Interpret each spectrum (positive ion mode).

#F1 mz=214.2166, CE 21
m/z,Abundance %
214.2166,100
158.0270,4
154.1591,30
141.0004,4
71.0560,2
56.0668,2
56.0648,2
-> C13H28NO+; most likely C13H27NO as [M+H]+. No structure assigned. Observed at 1322 s.
Peaks: m/z 214.2166 C13H28NO+ (precursor); m/z 154.1591 C10H20N+ loss of C3H8O

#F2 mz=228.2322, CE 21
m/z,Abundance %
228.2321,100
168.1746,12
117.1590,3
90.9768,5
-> Ion formula C14H30NO+; adduct and structure open. Observed at 1323 s.
Peaks: m/z 228.2321 C14H30NO+ (precursor); m/z 168.1746 C11H22N+ loss of C3H8O

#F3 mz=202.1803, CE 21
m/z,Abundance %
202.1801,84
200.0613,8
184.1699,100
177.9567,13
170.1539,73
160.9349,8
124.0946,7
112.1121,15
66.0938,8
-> C11H24NO2+; most likely C11H23NO2 as [M+H]+. No structure assigned. Observed at 1329 s.
Ranked candidates for C11H23NO2 [M+H]+: 11-aminoundecanoicacid, NCCCCCCCCCCC(=O)O, p=0.11; none of these, p=0.89
Peaks: m/z 202.1801 C11H24NO2+ (precursor); m/z 184.1699 C11H22NO+ loss of H2O; m/z 170.1539 C10H20NO+ loss of CH4O; m/z 112.1121 C7H14N+ loss of C4H10O2

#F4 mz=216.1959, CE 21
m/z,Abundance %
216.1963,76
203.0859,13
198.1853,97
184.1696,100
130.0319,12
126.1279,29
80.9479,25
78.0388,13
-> C12H26NO2+; most likely C12H25NO2 as [M+H]+. No structure assigned. Observed at 1329 s.
Peaks: m/z 216.1963 C12H26NO2+ (precursor); m/z 198.1853 C12H24NO+ loss of H2O; m/z 184.1696 C11H22NO+ loss of CH4O; m/z 126.1279 C8H16N+ loss of C4H10O2

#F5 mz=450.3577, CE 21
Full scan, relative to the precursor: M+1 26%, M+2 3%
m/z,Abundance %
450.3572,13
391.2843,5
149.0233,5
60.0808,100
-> Ion formula C27H48NO4+; adduct and structure open. Observed at 1329 s.
Peaks: m/z 450.3572 C27H48NO4+ (precursor); m/z 391.2843 C24H39O4+ loss of C3H9N; m/z 149.0233 C8H5O3+; m/z 60.0808 C3H10N+

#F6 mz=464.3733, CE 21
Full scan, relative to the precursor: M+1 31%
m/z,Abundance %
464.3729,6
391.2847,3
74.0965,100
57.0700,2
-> Tentative composition C28H50NO4+. Observed at 1329 s.
Peaks: m/z 464.3729 C28H50NO4+ (precursor); m/z 74.0965 C4H12N+

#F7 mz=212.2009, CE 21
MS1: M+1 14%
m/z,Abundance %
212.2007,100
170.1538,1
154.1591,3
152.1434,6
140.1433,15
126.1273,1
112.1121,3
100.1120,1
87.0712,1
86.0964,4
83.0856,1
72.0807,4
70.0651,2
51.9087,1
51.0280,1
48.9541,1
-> Ion formula C13H26NO+; adduct and structure open. Observed at 1330 s.
Peaks: m/z 212.2007 C13H26NO+ (precursor); m/z 170.1538 C10H20NO+ loss of C3H6; m/z 154.1591 C10H20N+ loss of C3H6O; m/z 152.1434 C10H18N+ loss of C3H8O; m/z 140.1433 C9H18N+ loss of C4H8O; m/z 126.1273 C8H16N+ loss of C5H10O; m/z 112.1121 C7H14N+ loss of C6H12O; m/z 100.1120 C6H14N+ loss of C7H12O; m/z 86.0964 C5H12N+ loss of C8H14O; m/z 83.0856 C6H11+ loss of C7H15NO; m/z 72.0807 C4H10N+ loss of C9H16O; m/z 70.0651 C4H8N+ loss of C9H18O

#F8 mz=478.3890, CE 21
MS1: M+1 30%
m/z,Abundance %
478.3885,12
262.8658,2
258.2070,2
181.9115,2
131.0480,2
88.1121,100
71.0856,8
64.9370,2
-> Tentative composition C29H52NO4+. Likely class: Steroids and steroid derivatives. Observed at 1333 s.
Peaks: m/z 478.3885 C29H52NO4+ (precursor); m/z 88.1121 C5H14N+; m/z 71.0856 C5H11+

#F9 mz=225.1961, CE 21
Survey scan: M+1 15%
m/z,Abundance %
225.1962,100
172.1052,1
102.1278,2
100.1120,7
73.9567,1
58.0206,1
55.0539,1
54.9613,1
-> C13H25N2O+; most likely C13H24N2O as [M+H]+. No structure assigned. Observed at 1336 s.
Peaks: m/z 225.1962 C13H25N2O+ (precursor); m/z 102.1278 C6H16N+ loss of C7H9NO; m/z 100.1120 C6H14N+ loss of C7H11NO; m/z 55.0539 C4H7+ loss of C9H18N2O

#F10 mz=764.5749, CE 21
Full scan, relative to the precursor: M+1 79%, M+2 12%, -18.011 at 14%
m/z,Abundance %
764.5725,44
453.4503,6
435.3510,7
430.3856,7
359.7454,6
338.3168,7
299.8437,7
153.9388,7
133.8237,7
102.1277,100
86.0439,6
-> Unknown. Observed at 1336 s.

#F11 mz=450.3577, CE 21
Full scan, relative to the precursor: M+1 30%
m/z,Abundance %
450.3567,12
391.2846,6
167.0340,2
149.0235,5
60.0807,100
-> Ion formula C27H48NO4+; adduct and structure open. Observed at 1338 s.
Peaks: m/z 450.3567 C27H48NO4+ (precursor); m/z 391.2846 C24H39O4+ loss of C3H9N; m/z 149.0235 C8H5O3+; m/z 60.0807 C3H10N+

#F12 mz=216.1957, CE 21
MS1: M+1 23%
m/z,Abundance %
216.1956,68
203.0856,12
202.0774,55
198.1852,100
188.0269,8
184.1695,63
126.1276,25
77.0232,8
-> Ion formula C12H26NO2+; adduct and structure open. Observed at 1338 s.
Peaks: m/z 216.1956 C12H26NO2+ (precursor); m/z 198.1852 C12H24NO+ loss of H2O; m/z 184.1695 C11H22NO+ loss of CH4O; m/z 126.1276 C8H16N+ loss of C4H10O2

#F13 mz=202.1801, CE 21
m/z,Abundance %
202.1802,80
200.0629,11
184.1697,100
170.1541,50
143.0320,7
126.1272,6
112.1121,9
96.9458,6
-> C11H24NO2+; most likely C11H23NO2 as [M+H]+. No structure assigned. Observed at 1339 s.
Ranked candidates for C11H23NO2 [M+H]+: 11-aminoundecanoicacid, NCCCCCCCCCCC(=O)O, p=0.11; none of these, p=0.89
Peaks: m/z 202.1802 C11H24NO2+ (precursor); m/z 184.1697 C11H22NO+ loss of H2O; m/z 170.1541 C10H20NO+ loss of CH4O; m/z 126.1272 C8H16N+ loss of C3H8O2; m/z 112.1121 C7H14N+ loss of C4H10O2

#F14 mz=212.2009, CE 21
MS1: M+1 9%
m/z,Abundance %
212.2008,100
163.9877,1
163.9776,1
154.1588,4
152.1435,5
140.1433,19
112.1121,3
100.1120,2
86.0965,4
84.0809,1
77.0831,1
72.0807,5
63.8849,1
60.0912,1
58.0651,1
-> Ion formula C13H26NO+; adduct and structure open. Observed at 1339 s.
Peaks: m/z 212.2008 C13H26NO+ (precursor); m/z 154.1588 C10H20N+ loss of C3H6O; m/z 152.1435 C10H18N+ loss of C3H8O; m/z 140.1433 C9H18N+ loss of C4H8O; m/z 112.1121 C7H14N+ loss of C6H12O; m/z 100.1120 C6H14N+ loss of C7H12O; m/z 86.0965 C5H12N+ loss of C8H14O; m/z 84.0809 C5H10N+ loss of C8H16O; m/z 72.0807 C4H10N+ loss of C9H16O; m/z 58.0651 C3H8N+ loss of C10H18O

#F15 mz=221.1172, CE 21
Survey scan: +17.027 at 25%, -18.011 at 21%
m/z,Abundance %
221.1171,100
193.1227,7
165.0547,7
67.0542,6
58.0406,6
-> Ion formula C13H17O3+; adduct and structure open. Observed at 1341 s.
Ranked candidates for C13H16O3 [M+H]+: CC1(C)CC2(C)C=CC1C1C(=O)OC(=O)C12, p=0.06; 7-methoxy-2,2-dimethyl-3,4-dihydrochromene-6-carbaldehyde, COc1cc2c(cc1C=O)CCC(C)(C)O2, p=0.04; COC1=CC2(C)C(=O)C(C1=O)C1CCCC12, p=0.03; none of these, p=0.87
Peaks: m/z 221.1171 C13H17O3+ (precursor); m/z 193.1227 C12H17O2+ loss of CO; m/z 165.0547 C9H9O3+ loss of C4H8; m/z 67.0542 C5H7+ loss of C8H10O3

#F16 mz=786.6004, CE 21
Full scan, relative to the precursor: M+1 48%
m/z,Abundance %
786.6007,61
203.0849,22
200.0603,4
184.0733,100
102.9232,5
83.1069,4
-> Fragments are those of a phosphatidylcholine. Mass fits PC 36:2, C44H84NO8P, as [M+H]+. Sum composition; the individual chains are not resolved. Observed at 1341 s.
Peaks: m/z 786.6007 C44H85NO8P+ (precursor); m/z 203.0849 C16H11+; m/z 184.0733 C5H15NO4P+

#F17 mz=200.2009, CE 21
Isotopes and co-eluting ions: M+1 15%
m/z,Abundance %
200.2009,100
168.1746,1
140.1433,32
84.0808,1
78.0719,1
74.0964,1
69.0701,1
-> Ion formula C12H26NO+; adduct and structure open. Observed at 1342 s.
Peaks: m/z 200.2009 C12H26NO+ (precursor); m/z 140.1433 C9H18N+ loss of C3H8O

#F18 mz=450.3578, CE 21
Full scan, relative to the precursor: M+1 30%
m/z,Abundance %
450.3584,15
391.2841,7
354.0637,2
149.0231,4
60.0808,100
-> Ion formula C27H48NO4+; adduct and structure open. Observed at 1347 s.
Peaks: m/z 450.3584 C27H48NO4+ (precursor); m/z 391.2841 C24H39O4+ loss of C3H9N; m/z 60.0808 C3H10N+

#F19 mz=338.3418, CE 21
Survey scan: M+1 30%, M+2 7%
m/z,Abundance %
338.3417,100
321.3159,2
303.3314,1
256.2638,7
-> Ion formula C22H44NO+; adduct and structure open. Observed at 1347 s.
Ranked candidates for C22H43NO [M+H]+: N-cyclohexylhexadecanamide, CCCCCCCCCCCCCCCC(=O)NC1CCCCC1, p=0.14; none of these, p=0.86
Peaks: m/z 338.3417 C22H44NO+ (precursor); m/z 321.3159 C22H41O+ loss of NH3; m/z 256.2638 C16H34NO+ loss of C6H10

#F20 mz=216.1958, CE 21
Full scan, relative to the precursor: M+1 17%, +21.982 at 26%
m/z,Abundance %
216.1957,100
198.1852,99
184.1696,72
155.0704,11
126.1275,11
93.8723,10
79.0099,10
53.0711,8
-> C12H26NO2+; most likely C12H25NO2 as [M+H]+. No structure assigned. Observed at 1347 s.
Peaks: m/z 216.1957 C12H26NO2+ (precursor); m/z 198.1852 C12H24NO+ loss of H2O; m/z 184.1696 C11H22NO+ loss of CH4O; m/z 126.1275 C8H16N+ loss of C4H10O2

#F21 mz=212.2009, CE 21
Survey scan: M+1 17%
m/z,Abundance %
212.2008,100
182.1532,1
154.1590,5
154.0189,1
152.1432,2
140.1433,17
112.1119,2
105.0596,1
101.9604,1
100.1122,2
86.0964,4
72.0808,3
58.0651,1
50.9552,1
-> Ion formula C13H26NO+; adduct and structure open. Observed at 1348 s.
Peaks: m/z 212.2008 C13H26NO+ (precursor); m/z 182.1532 C11H20NO+ loss of C2H6; m/z 154.1590 C10H20N+ loss of C3H6O; m/z 152.1432 C10H18N+ loss of C3H8O; m/z 140.1433 C9H18N+ loss of C4H8O; m/z 112.1119 C7H14N+ loss of C6H12O; m/z 100.1122 C6H14N+ loss of C7H12O; m/z 86.0964 C5H12N+ loss of C8H14O; m/z 72.0808 C4H10N+ loss of C9H16O; m/z 58.0651 C3H8N+ loss of C10H18O

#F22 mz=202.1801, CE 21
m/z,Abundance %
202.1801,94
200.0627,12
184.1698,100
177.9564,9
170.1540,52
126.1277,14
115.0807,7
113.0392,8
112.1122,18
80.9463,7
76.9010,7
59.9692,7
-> C11H24NO2+; most likely C11H23NO2 as [M+H]+. No structure assigned. Observed at 1348 s.
Ranked candidates for C11H23NO2 [M+H]+: 11-aminoundecanoicacid, NCCCCCCCCCCC(=O)O, p=0.11; none of these, p=0.89
Peaks: m/z 202.1801 C11H24NO2+ (precursor); m/z 184.1698 C11H22NO+ loss of H2O; m/z 170.1540 C10H20NO+ loss of CH4O; m/z 126.1277 C8H16N+ loss of C3H8O2; m/z 112.1122 C7H14N+ loss of C4H10O2

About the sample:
Organism or sample type: Homo sapiens; human cytomegalovirus
Acquired on: Thermo Orbitrap Exploris 240
Treatment: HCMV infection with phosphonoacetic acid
Material: cultured primary fibroblast cells
Strain: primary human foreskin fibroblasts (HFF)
Time: 72 hours post infection
Dose: 100 ug/mL
Method: positive mode, reversed phase C18
Project: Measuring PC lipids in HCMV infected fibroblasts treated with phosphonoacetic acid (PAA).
